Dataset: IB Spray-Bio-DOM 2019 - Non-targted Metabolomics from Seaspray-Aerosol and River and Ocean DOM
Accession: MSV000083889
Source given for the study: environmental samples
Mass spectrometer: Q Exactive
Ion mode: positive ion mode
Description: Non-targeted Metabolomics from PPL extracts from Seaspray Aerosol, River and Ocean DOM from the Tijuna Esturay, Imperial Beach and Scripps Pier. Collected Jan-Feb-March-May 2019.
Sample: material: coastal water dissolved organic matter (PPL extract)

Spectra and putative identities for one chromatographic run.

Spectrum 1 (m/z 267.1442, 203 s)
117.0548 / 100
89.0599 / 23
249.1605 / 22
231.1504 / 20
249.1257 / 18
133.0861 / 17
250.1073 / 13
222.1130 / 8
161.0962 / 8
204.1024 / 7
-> Likely formula C11H22O7 ([M+H]+, ion C11H23O7+). Class: Carboxylic acids and derivatives. (p = 0.97).
Peaks: 89.0599: C4H9O2+ | 117.0548: C5H9O3+

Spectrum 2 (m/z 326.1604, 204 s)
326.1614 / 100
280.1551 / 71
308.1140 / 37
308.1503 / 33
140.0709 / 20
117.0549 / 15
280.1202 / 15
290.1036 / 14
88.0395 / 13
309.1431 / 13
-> Likely formula C16H23NO6 ([M+H]+, ion C16H24NO6+). (p = 0.93).
Peaks: 88.0395: C3H6NO2+ | 117.0549: C5H9O3+ | 140.0709: C7H10NO2+ | 280.1551: C15H22NO4+ (CH2O2 lost) | 308.1503: C16H22NO5+ (H2O lost) | 326.1614: precursor

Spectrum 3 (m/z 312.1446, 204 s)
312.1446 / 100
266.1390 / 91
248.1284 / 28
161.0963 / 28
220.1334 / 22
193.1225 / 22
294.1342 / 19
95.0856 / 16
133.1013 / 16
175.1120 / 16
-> Neutral formula C15H21NO6 ([M+H]+); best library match 3-Pyrrolidineacetic acid, 2-carboxy-4-[(1Z,3E,5R)-5-carboxy-1-methyl-1,3-hexadien-1-yl]-, (2S,3S,4S)-, SMILES CC(=CC=CC(C)C(=O)O)C1CNC(C(=O)O)C1CC(=O)O. Class: Carboxylic acids and derivatives.
Peaks: 95.0856: C7H11+ | 175.1120: C12H15O+ | 193.1225: C12H17O2+ | 220.1334: C13H18NO2+ (C2H4O4 lost) | 248.1284: C14H18NO3+ (CH2O2 + H2O lost) | 266.1390: C14H20NO4+ (CH2O2 lost) | 294.1342: C15H20NO5+ (H2O lost) | 312.1446: precursor

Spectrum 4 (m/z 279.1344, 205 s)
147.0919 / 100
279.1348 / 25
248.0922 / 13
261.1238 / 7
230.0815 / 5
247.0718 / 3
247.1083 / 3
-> Ion formula C14H19N2O4+; adduct and structure open. Class: Nucleoside and nucleotide analogues. (p = 1.00).
Peaks: 147.0919: C9H11N2+ | 230.0815: C13H12NO3+ (CH7NO lost) | 248.0922: C13H14NO4+ (CH5N lost) | 261.1238: C14H17N2O3+ (H2O lost) | 279.1348: precursor

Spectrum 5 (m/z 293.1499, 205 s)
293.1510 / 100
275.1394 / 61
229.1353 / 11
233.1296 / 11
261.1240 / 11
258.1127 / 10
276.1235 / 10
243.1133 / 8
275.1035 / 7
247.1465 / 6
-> Ion formula C15H21N2O4+; adduct and structure open. (p = 1.00).
Peaks: 233.1296: C13H17N2O2+ (C2H4O2 lost) | 243.1133: C14H15N2O2+ (CH6O2 lost) | 258.1127: C15H16NO3+ (H2O + NH3 lost) | 261.1240: C14H17N2O3+ (CH4O lost) | 275.1394: C15H19N2O3+ (H2O lost) | 276.1235: C15H18NO4+ (NH3 lost) | 293.1510: precursor

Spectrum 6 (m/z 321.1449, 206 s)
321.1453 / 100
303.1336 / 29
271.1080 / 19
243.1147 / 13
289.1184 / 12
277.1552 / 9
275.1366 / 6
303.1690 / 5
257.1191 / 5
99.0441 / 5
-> Ion formula C16H21N2O5+; adduct and structure open. (p = 0.97).
Peaks: 99.0441: C5H7O2+ | 271.1080: C15H15N2O3+ (CH6O2 lost) | 277.1552: C15H21N2O3+ (CO2 lost) | 289.1184: C15H17N2O4+ (CH4O lost) | 303.1336: C16H19N2O4+ (H2O lost) | 321.1453: precursor

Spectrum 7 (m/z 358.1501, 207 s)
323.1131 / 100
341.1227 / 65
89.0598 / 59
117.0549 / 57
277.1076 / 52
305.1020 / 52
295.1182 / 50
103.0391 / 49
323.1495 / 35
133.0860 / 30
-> Ion formula C16H24NO8+; adduct and structure open. (p = 1.00).
Peaks: 89.0598: C4H9O2+ | 103.0391: C4H7O3+ | 117.0549: C5H9O3+ | 277.1076: C15H17O5+ (CH7NO3 lost) | 295.1182: C15H19O6+ (CH5NO2 lost) | 305.1020: C16H17O6+ (2 H2O + NH3 lost) | 323.1131: C16H19O7+ (H2O + NH3 lost) | 341.1227: C16H21O8+ (NH3 lost)

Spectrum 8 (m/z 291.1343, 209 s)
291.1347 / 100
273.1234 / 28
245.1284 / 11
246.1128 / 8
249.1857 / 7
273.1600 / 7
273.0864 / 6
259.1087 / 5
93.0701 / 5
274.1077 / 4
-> Ion formula C15H19N2O4+; adduct and structure open. (p = 0.99).
Peaks: 93.0701: C7H9+ | 245.1284: C14H17N2O2+ (CH2O2 lost) | 246.1128: C14H16NO3+ (CH3NO lost) | 259.1087: C14H15N2O3+ (CH4O lost) | 273.1234: C15H17N2O3+ (H2O lost) | 274.1077: C15H16NO4+ (NH3 lost) | 291.1347: precursor

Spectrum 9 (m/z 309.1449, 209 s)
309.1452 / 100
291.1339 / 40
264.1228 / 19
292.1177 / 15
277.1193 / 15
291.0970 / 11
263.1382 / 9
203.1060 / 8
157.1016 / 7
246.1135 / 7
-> Ion formula C15H21N2O5+; adduct and structure open. (p = 0.99).
Peaks: 157.1016: C12H13+ | 203.1060: C13H15O2+ | 246.1135: C14H16NO3+ (CH5NO2 lost) | 264.1228: C14H18NO4+ (CH3NO lost) | 277.1193: C14H17N2O4+ (CH4O lost) | 291.1339: C15H19N2O4+ (H2O lost) | 292.1177: C15H18NO5+ (NH3 lost) | 309.1452: precursor

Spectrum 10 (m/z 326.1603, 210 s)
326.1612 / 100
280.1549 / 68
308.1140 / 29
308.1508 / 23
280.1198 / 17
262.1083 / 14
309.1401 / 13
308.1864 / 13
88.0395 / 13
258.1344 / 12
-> Likely formula C16H23NO6 ([M+H]+, ion C16H24NO6+). (p = 0.93).
Peaks: 88.0395: C3H6NO2+ | 258.1344: C12H20NO5+ (C4H4O lost) | 262.1083: C14H16NO4+ (C2H8O2 lost) | 280.1549: C15H22NO4+ (CH2O2 lost) | 326.1612: precursor

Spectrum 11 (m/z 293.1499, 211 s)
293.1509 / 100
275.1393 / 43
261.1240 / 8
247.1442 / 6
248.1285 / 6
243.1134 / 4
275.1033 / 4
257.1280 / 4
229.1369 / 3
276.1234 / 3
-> Ion formula C15H21N2O4+; adduct and structure open. (p = 1.00).
Peaks: 243.1134: C14H15N2O2+ (CH6O2 lost) | 247.1442: C14H19N2O2+ (CH2O2 lost) | 248.1285: C14H18NO3+ (CH3NO lost) | 257.1280: C15H17N2O2+ (2 H2O lost) | 261.1240: C14H17N2O3+ (CH4O lost) | 275.1393: C15H19N2O3+ (H2O lost) | 276.1234: C15H18NO4+ (NH3 lost) | 293.1509: precursor

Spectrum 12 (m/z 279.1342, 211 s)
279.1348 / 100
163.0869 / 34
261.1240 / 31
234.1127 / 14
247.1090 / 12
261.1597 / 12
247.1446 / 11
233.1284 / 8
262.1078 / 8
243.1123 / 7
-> Best ion formula, uncertain: C14H19N2O4+. (p = 0.89).
Peaks: 163.0869: C9H11N2O+ | 233.1284: C13H17N2O2+ (CH2O2 lost) | 234.1127: C13H16NO3+ (CH3NO lost) | 243.1123: C14H15N2O2+ (2 H2O lost) | 261.1240: C14H17N2O3+ (H2O lost) | 262.1078: C14H16NO4+ (NH3 lost) | 279.1348: precursor

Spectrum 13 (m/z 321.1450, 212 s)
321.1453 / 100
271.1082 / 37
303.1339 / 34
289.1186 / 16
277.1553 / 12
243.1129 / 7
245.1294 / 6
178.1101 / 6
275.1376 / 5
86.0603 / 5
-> Ion formula C16H21N2O5+; adduct and structure open. (p = 0.97).
Peaks: 86.0603: C4H8NO+ | 178.1101: C10H14N2O+• | 243.1129: C14H15N2O2+ (C2H6O3 lost) | 245.1294: C14H17N2O2+ (C2H4O3 lost) | 271.1082: C15H15N2O3+ (CH6O2 lost) | 277.1553: C15H21N2O3+ (CO2 lost) | 289.1186: C15H17N2O4+ (CH4O lost) | 303.1339: C16H19N2O4+ (H2O lost) | 321.1453: precursor

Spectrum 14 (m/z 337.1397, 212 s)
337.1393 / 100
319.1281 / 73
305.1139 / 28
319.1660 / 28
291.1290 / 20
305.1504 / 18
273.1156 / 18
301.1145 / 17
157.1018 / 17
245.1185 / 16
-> Ion formula C16H21N2O6+; adduct and structure open. (p = 0.95).
Peaks: 157.1018: C12H13+ | 305.1139: C15H17N2O5+ (CH4O lost) | 319.1281: C16H19N2O5+ (H2O lost) | 337.1393: precursor

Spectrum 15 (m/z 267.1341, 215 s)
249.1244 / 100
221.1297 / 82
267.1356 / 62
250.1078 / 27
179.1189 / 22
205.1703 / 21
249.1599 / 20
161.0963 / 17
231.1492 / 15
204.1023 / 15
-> Ion formula C13H19N2O4+; adduct and structure open. (p = 0.98).
Peaks: 179.1189: C10H15N2O+ (C3H4O3 lost) | 204.1023: C12H14NO2+ (CH5NO2 lost) | 249.1244: C13H17N2O3+ (H2O lost) | 250.1078: C13H16NO4+ (NH3 lost) | 267.1356: precursor

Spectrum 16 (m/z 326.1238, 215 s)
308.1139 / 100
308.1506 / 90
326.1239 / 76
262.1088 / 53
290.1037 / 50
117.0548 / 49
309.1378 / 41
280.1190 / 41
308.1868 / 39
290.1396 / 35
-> Ion formula C15H20NO7+; adduct and structure open. (p = 1.00).
Peaks: 117.0548: C5H9O3+ | 280.1190: C14H18NO5+ (CH2O2 lost) | 308.1139: C15H18NO6+ (H2O lost) | 326.1239: precursor

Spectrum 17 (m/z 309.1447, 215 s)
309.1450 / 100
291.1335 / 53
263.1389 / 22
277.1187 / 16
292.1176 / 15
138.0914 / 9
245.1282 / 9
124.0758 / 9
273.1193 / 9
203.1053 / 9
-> Likely formula C15H20N2O5 ([M+H]+, ion C15H21N2O5+). (p = 0.72).
Peaks: 124.0758: C7H10NO+ | 138.0914: C8H12NO+ | 245.1282: C14H17N2O2+ (CH2O2 + H2O lost) | 263.1389: C14H19N2O3+ (CH2O2 lost) | 277.1187: C14H17N2O4+ (CH4O lost) | 291.1335: C15H19N2O4+ (H2O lost) | 292.1176: C15H18NO5+ (NH3 lost) | 309.1450: precursor

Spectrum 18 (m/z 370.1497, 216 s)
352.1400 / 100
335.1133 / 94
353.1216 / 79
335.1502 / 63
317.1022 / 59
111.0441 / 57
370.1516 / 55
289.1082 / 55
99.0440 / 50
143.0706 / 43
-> Ion formula C17H24NO8+; adduct and structure open. (p = 0.97).
Peaks: 99.0440: C5H7O2+ | 111.0441: C6H7O2+ | 143.0706: C7H11O3+ | 289.1082: C16H17O5+ (CH7NO3 lost) | 317.1022: C17H17O6+ (2 H2O + NH3 lost) | 335.1133: C17H19O7+ (H2O + NH3 lost) | 352.1400: C17H22NO7+ (H2O lost) | 370.1516: precursor

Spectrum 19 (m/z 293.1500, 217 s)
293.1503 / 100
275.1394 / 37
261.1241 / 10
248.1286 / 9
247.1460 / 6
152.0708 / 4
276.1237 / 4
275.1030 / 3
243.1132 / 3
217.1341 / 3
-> Ion formula C15H21N2O4+; adduct and structure open. (p = 0.99).
Peaks: 152.0708: C8H10NO2+ | 217.1341: C13H17N2O+ (C2H4O3 lost) | 243.1132: C14H15N2O2+ (CH6O2 lost) | 248.1286: C14H18NO3+ (CH3NO lost) | 261.1241: C14H17N2O3+ (CH4O lost) | 275.1394: C15H19N2O3+ (H2O lost) | 276.1237: C15H18NO4+ (NH3 lost) | 293.1503: precursor

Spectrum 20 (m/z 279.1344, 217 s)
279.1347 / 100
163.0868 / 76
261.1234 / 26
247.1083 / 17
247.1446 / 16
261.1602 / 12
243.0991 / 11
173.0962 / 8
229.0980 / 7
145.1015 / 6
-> Best ion formula, uncertain: C14H19N2O4+. (p = 0.89).
Peaks: 163.0868: C9H11N2O+ | 173.0962: C12H13O+ | 229.0980: C13H13N2O2+ (CH6O2 lost) | 247.1083: C13H15N2O3+ (CH4O lost) | 261.1234: C14H17N2O3+ (H2O lost) | 279.1347: precursor
